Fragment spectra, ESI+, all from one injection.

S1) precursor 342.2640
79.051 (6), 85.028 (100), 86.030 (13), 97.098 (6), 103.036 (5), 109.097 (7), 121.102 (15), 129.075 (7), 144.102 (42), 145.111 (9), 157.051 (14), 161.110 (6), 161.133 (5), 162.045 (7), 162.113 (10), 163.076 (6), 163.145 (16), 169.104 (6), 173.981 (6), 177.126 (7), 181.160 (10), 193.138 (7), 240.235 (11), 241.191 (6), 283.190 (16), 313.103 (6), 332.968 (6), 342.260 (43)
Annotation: acylcarnitine; CAR 12:1; C19H35NO4; [M+H]+. RT = 2.6 min.
Fragment ions: 85.028 = C4H5O2+; 121.102 = C9H13+; 144.102 = C7H14NO2+ loss of C12H22O2; 161.133 = C12H17+ loss of C7H19NO4; 162.113 = C7H16NO3+ loss of C12H20O; 163.076 = C10H11O2+ loss of C9H25NO2; 181.160 = C12H21O+ loss of C7H15NO3; 283.190 = C16H27O4+ loss of C3H9N

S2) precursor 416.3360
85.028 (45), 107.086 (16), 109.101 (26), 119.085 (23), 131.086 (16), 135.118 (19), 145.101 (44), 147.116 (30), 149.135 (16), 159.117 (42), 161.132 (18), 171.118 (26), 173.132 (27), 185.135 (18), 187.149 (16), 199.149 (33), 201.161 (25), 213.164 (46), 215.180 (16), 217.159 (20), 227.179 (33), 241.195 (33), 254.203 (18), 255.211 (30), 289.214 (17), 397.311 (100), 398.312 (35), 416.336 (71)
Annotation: Level 3: CAR 16:0;O | C23H45NO5 | [M+H]+. RT = 2.7 min.
Fragment ions: 85.028 = C4H5O2+; 107.086 = C8H11+; 109.101 = C8H13+; 119.085 = C9H11+; 131.086 = C10H11+; 135.118 = C10H15+; 145.101 = C11H13+; 147.116 = C11H15+; 159.117 = C12H15+; 161.132 = C12H17+; 171.118 = C13H15+; 173.132 = C13H17+; 187.149 = C14H19+; 199.149 = C15H19+; 213.164 = C16H21+; 215.180 = C16H23+; 217.159 = C15H21O+ loss of C8H25NO4; 227.179 = C17H23+ loss of C6H23NO5; 416.336 = C23H46NO5+ precursor

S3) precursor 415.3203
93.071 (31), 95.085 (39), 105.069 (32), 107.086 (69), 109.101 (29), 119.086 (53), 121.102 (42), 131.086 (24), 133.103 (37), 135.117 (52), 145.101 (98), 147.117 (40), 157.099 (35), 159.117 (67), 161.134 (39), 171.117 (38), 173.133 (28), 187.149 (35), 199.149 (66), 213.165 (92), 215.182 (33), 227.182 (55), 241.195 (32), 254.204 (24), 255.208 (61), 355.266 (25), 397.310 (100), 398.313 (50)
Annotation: The ion is C27H43O3+. Class: Steroids and steroid derivatives. RT = 2.7 min.
Fragment ions: 95.085 = C7H11+; 105.069 = C8H9+; 107.086 = C8H11+; 109.101 = C8H13+; 119.086 = C9H11+; 121.102 = C9H13+; 131.086 = C10H11+; 135.117 = C10H15+; 145.101 = C11H13+; 147.117 = C11H15+; 159.117 = C12H15+; 171.117 = C13H15+; 173.133 = C13H17+; 187.149 = C14H19+; 199.149 = C15H19+; 213.165 = C16H21+; 241.195 = C18H25+ loss of C9H18O3; 254.204 = C19H26+•; 397.310 = C27H41O2+ loss of H2O

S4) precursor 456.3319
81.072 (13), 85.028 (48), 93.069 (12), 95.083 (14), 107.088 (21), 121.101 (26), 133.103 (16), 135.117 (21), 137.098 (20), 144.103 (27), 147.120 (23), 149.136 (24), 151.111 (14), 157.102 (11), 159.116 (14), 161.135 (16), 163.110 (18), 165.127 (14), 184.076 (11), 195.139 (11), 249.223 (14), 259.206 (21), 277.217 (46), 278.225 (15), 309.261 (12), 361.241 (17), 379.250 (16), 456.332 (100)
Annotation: CAR 18:2;O2, C25H45NO6, [M+H]+; acylcarnitine by its class-specific fragments. RT = 2.7 min.
Fragment ions: 85.028 = C4H5O2+; 121.101 = C9H13+; 135.117 = C10H15+; 151.111 = C10H15O+; 157.102 = C12H13+; 159.116 = C12H15+; 165.127 = C11H17O+; 184.076 = C12H10NO+; 195.139 = C12H19O2+; 249.223 = C17H29O+; 277.217 = C18H29O2+ loss of C7H17NO4; 278.225 = C18H30O2+•; 379.250 = C22H35O5+ loss of C3H11NO; 456.332 = C25H46NO6+ precursor

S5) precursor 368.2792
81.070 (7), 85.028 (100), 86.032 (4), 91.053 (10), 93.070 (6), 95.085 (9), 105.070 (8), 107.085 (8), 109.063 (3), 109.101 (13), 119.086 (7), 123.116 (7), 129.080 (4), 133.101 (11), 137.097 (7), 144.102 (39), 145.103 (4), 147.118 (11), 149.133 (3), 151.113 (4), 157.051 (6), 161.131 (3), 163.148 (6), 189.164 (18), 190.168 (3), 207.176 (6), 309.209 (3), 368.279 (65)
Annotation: [M+H]+ of CAR 14:2, C21H37NO4 (rule-based lipid annotation). RT = 2.8 min.
Fragment ions: 81.070 = C6H9+; 85.028 = C4H5O2+; 91.053 = C7H7+; 93.070 = C7H9+; 95.085 = C7H11+; 105.070 = C8H9+; 107.085 = C8H11+; 109.101 = C8H13+; 119.086 = C9H11+; 123.116 = C9H15+; 133.101 = C10H13+; 137.097 = C9H13O+; 144.102 = C7H14NO2+; 157.051 = C7H9O4+; 163.148 = C12H19+; 189.164 = C14H21+ loss of C7H17NO4; 368.279 = C21H38NO4+ precursor

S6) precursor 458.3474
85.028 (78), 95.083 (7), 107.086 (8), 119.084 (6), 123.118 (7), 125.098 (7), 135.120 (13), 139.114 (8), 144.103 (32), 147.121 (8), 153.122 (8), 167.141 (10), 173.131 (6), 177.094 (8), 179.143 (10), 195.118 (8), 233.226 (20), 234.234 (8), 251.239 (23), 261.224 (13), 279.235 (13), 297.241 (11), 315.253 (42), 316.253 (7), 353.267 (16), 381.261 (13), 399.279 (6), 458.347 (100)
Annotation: Level 3: CAR 18:1;O2 | C25H47NO6 | [M+H]+. Only the carbons, unsaturation and extra oxygens of the chain are known. RT = 2.9 min.
Fragment ions: 85.028 = C4H5O2+; 107.086 = C8H11+; 144.103 = C7H14NO2+; 179.143 = C12H19O+; 195.118 = C15H15+; 233.226 = C17H29+; 297.241 = C18H33O3+ loss of C7H15NO3; 315.253 = C18H35O4+ loss of C7H13NO2; 353.267 = C21H37O4+ loss of C4H11NO2; 458.347 = C25H48NO6+ precursor

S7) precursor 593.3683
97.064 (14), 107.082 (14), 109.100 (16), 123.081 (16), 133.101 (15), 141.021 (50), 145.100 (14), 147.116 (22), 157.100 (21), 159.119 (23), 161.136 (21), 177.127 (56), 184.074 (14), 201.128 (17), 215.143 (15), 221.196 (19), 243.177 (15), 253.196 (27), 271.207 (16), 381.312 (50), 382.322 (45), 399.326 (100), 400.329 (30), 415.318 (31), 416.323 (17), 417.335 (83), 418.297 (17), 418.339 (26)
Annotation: C33H53O9+; most likely C33H52O9 as [M+H]+. No structure assigned. Class: Steroids and steroid derivatives. RT = 2.9 min.
Fragment ions: 97.064 = C6H9O+; 123.081 = C8H11O+; 133.101 = C10H13+; 147.116 = C11H15+; 177.127 = C12H17O+; 201.128 = C14H17O+; 215.143 = C15H19O+; 253.196 = C19H25+; 271.207 = C19H27O+; 382.322 = C27H42O+•; 399.326 = C27H43O2+ loss of C6H10O7; 415.318 = C27H43O3+ loss of C6H10O6; 417.335 = C27H45O3+ loss of C6H8O6

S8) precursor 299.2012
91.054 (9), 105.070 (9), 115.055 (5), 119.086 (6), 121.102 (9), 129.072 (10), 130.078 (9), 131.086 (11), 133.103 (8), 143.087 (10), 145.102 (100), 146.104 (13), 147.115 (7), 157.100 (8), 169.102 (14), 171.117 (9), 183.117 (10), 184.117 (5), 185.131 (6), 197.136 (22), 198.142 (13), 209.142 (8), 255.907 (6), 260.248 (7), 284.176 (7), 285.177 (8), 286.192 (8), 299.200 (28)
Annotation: The ion is C20H27O2+. RT = 2.9 min.
Possible structures (probability): CC(C)(O)c1ccc2c(c1)CCC1C(C)(C(=O)O)CCCC21C as [M+H-H2O]+, p=30%; C=C(C)c1ccc2c(c1)CCC1C(C)(C(=O)O)CCCC21C as [M+H]+, p=14%; CC(C)c1ccc2c(c1)C(O)CC1C(C)(C(=O)O)CCCC21C as [M+H-H2O]+, p=5%; C=CCc1ccc2c(c1)CCC1C(C)(C(=O)O)CCCC21C as [M+H]+, p=5%; none of these, p=46%
Fragment ions: 91.054 = C7H7+; 105.070 = C8H9+ loss of C12H18O2; 115.055 = C9H7+ loss of C11H20O2; 119.086 = C9H11+ loss of C11H16O2; 121.102 = C9H13+ loss of C11H14O2; 131.086 = C10H11+ loss of C10H16O2; 145.102 = C11H13+ loss of C9H14O2; 157.100 = C12H13+ loss of C8H14O2; 169.102 = C13H13+ loss of C7H14O2; 171.117 = C13H15+ loss of C7H12O2; 183.117 = C14H15+ loss of C6H12O2; 299.200 = C20H27O2+ precursor

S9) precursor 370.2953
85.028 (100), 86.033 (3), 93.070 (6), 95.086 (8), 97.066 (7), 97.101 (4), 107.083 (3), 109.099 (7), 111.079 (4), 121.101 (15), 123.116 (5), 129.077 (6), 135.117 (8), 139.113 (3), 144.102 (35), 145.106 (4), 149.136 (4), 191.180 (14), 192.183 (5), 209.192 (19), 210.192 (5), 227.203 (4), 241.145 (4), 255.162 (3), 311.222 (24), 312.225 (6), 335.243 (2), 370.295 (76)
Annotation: acylcarnitine; CAR 14:1; C21H39NO4; [M+H]+. RT = 3.0 min.
Fragment ions: 85.028 = C4H5O2+; 93.070 = C7H9+; 95.086 = C7H11+; 97.101 = C7H13+; 121.101 = C9H13+; 123.116 = C9H15+; 135.117 = C10H15+; 144.102 = C7H14NO2+; 191.180 = C14H23+ loss of C7H17NO4; 311.222 = C18H31O4+ loss of C3H9N; 370.295 = C21H40NO4+ precursor

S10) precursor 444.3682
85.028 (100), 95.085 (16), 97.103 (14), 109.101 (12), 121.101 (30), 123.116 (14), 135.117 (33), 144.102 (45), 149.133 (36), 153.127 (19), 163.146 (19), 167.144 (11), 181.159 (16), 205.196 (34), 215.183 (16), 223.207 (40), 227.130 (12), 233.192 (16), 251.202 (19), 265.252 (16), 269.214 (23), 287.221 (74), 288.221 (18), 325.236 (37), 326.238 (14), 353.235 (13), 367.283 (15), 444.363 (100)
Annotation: [M+H]+ of CAR 18:0;O, C25H49NO5 (rule-based lipid annotation). RT = 3.0 min.
Fragment ions: 85.028 = C4H5O2+; 95.085 = C7H11+; 109.101 = C8H13+; 121.101 = C9H13+; 123.116 = C9H15+; 135.117 = C10H15+; 144.102 = C7H14NO2+; 149.133 = C11H17+; 153.127 = C10H17O+; 167.144 = C11H19O+; 181.159 = C12H21O+; 205.196 = C15H25+; 223.207 = C15H27O+; 233.192 = C16H25O+; 265.252 = C18H33O+ loss of C7H17NO4; 287.221 = C16H31O4+ loss of C9H19NO; 367.283 = C22H39O4+ loss of C3H11NO

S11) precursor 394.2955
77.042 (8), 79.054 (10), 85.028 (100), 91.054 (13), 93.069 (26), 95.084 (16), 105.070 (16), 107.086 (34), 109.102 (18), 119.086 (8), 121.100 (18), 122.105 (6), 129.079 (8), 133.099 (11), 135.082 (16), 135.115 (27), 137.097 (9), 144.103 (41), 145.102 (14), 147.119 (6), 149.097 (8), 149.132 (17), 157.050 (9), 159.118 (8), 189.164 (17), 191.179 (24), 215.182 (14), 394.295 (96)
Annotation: The ion is C23H40NO4+. Class: Fatty Acyls. RT = 3.0 min.
Fragment ions: 79.054 = C6H7+; 85.028 = C4H5O2+; 91.054 = C7H7+; 93.069 = C7H9+; 105.070 = C8H9+; 107.086 = C8H11+; 109.102 = C8H13+; 119.086 = C9H11+; 121.100 = C9H13+; 137.097 = C9H13O+; 144.103 = C7H14NO2+; 145.102 = C11H13+; 149.097 = C10H13O+; 149.132 = C11H17+; 157.050 = C7H9O4+; 159.118 = C12H15+; 189.164 = C14H21+; 191.179 = C14H23+; 394.295 = C23H40NO4+ precursor

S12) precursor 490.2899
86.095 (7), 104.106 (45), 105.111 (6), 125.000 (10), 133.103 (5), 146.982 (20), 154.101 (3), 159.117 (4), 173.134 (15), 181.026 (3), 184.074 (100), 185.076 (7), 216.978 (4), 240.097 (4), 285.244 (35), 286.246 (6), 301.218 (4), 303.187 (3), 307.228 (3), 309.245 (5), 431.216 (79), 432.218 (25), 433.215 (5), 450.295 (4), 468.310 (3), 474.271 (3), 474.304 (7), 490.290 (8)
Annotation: Tentative: LPC 14:0 (C22H46NO7P, [M+Na]+). Belongs to lysophosphatidylcholine. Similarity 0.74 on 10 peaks. RT = 3.1 min.
Fragment ions: 86.095 = C5H12N+; 104.106 = C5H14NO+; 146.982 = C2H5NaO4P+; 285.244 = C17H33O3+; 431.216 = C19H37NaO7P+ loss of C3H9N; 490.290 = C22H46NNaO7P+ precursor

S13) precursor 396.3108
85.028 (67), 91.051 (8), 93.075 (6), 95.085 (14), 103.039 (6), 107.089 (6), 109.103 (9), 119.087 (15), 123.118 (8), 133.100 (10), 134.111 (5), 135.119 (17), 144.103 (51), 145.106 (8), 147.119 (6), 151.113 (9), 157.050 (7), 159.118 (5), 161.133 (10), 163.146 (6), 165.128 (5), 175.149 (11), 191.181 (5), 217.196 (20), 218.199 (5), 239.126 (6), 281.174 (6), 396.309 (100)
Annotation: C23H42NO4+; most likely C23H42NO4 as [M]+. No structure assigned. Class: Fatty Acyls. RT = 3.2 min.
Fragment ions: 85.028 = C4H5O2+; 95.085 = C7H11+; 103.039 = C4H7O3+; 123.118 = C9H15+; 144.103 = C7H14NO2+; 157.050 = C7H9O4+; 161.133 = C12H17+; 165.128 = C11H17O+; 175.149 = C13H19+; 217.196 = C16H25+ loss of C7H17NO4; 281.174 = C16H25O4+ loss of C7H17N; 396.309 = C23H42NO4+ precursor

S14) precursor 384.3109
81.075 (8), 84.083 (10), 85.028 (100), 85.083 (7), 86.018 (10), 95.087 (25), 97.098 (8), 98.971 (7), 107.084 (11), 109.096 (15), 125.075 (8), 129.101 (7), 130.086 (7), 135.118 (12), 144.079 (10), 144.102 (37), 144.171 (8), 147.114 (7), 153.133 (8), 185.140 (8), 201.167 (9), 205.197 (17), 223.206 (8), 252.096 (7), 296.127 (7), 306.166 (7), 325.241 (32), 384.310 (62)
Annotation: CAR 15:1, C22H41NO4, [M+H]+; acylcarnitine by its class-specific fragments. RT = 3.3 min.
Fragment ions: 85.028 = C4H5O2+; 130.086 = C6H12NO2+; 144.102 = C7H14NO2+; 223.206 = C15H27O+ loss of C7H15NO3; 384.310 = C22H42NO4+ precursor

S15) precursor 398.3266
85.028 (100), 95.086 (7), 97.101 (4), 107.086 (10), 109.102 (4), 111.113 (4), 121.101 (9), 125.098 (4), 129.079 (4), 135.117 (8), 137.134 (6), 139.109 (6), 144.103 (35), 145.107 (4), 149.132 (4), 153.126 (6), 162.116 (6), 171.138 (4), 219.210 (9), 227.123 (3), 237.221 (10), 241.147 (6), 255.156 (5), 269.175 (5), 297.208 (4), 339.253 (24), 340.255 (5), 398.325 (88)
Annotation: Lipid: CAR 16:1 (C23H43NO4, [M+H]+). RT = 3.5 min.
Fragment ions: 85.028 = C4H5O2+; 95.086 = C7H11+; 107.086 = C8H11+; 109.102 = C8H13+; 121.101 = C9H13+; 135.117 = C10H15+; 144.103 = C7H14NO2+; 149.132 = C11H17+; 171.138 = C10H19O2+; 219.210 = C16H27+ loss of C7H17NO4; 237.221 = C16H29O+ loss of C7H15NO3; 269.175 = C15H25O4+ loss of C8H19N; 339.253 = C20H35O4+ loss of C3H9N; 398.325 = C23H44NO4+ precursor

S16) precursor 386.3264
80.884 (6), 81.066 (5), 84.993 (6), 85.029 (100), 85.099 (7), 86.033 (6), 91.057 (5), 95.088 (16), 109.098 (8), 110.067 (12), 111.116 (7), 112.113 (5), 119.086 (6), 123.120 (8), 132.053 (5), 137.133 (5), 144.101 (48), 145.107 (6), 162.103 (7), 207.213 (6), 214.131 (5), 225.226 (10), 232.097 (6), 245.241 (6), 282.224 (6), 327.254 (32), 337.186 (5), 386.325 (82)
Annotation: [M+H]+ of CAR 15:0, C22H43NO4 (rule-based lipid annotation). RT = 3.5 min.
Fragment ions: 84.993 = C3HO3+; 85.029 = C4H5O2+; 111.116 = C8H15+; 119.086 = C9H11+; 137.133 = C10H17+; 144.101 = C7H14NO2+; 327.254 = C19H35O4+ loss of C3H9N; 386.325 = C22H44NO4+ precursor

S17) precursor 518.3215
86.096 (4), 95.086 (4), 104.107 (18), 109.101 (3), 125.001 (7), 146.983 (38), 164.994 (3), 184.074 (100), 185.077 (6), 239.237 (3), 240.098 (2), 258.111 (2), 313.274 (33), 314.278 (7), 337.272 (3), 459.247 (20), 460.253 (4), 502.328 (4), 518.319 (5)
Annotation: The ion is C24H50NNaO7P+. Class: Glycerophospholipids. RT = 3.5 min.
Fragment ions: 95.086 = C7H11+; 104.107 = C5H14NO+; 146.983 = C2H5NaO4P+; 313.274 = C19H37O3+; 459.247 = C21H41NaO7P+ loss of C3H9N; 518.319 = C24H50NNaO7P+ precursor

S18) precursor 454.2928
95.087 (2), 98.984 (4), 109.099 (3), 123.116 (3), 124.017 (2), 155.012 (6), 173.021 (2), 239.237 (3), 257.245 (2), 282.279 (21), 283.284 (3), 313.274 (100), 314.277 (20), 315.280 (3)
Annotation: lysophosphatidylethanolamine; LPE 16:0; C21H44NO7P; [M+H]+. Branching and the place of the chain on the backbone are not determined. RT = 3.6 min.
Fragment ions: 282.279 = C18H36NO+ loss of C3H9O6P; 313.274 = C19H37O3+ loss of C2H8NO4P

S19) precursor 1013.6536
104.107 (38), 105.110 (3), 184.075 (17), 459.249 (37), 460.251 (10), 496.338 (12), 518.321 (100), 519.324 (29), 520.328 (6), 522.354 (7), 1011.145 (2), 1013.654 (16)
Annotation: The ion is C48H100N2NaO14P2+. Class: Glycerophospholipids. RT = 3.7 min.
Fragment ions: 104.107 = C5H14NO+; 184.075 = C12H10NO+; 1013.654 = C48H100N2NaO14P2+ precursor

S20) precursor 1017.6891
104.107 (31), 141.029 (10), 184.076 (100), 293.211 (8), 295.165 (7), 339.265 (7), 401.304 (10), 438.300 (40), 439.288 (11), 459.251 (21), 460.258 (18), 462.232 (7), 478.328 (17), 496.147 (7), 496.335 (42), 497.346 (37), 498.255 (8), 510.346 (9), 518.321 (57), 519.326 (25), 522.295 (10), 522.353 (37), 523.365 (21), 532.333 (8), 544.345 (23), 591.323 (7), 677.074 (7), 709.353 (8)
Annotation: Unknown. RT = 3.7 min

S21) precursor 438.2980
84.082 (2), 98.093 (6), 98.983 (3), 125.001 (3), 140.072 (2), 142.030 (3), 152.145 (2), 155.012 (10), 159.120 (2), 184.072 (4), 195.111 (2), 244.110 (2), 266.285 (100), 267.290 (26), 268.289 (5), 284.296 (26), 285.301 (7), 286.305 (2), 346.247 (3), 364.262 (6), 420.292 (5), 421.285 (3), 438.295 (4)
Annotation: C21H45NO6P+; most likely C21H44NO6P as [M+H]+. No structure assigned. RT = 3.8 min.
Fragment ions: 266.285 = C18H36N+ loss of C3H9O6P; 284.296 = C18H38NO+ loss of C3H7O5P; 364.262 = C18H39NO4P+ loss of C3H6O2; 438.295 = C21H45NO6P+ precursor

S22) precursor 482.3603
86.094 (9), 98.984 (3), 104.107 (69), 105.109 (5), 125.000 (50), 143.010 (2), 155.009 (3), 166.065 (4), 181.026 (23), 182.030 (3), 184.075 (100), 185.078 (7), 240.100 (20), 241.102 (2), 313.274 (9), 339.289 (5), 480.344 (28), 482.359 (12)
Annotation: Tentative: LPC O-16:0 (C24H52NO6P, [M+H]+). The spectrum gives chain length, not branching or attachment site. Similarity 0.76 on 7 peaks. RT = 3.8 min.
Fragment ions: 104.107 = C5H14NO+; 125.000 = C2H6O4P+; 181.026 = C5H10O5P+; 482.359 = C24H53NO6P+ precursor

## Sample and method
Species: Mus musculus
Acquired on: impact
Study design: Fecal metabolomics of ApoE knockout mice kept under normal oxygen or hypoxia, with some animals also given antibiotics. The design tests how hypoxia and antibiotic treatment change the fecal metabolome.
Genotype: ApoE knockout
Material: feces
Title: ApoE-Knockout Mice Hypoxia Antibiotics
MassIVE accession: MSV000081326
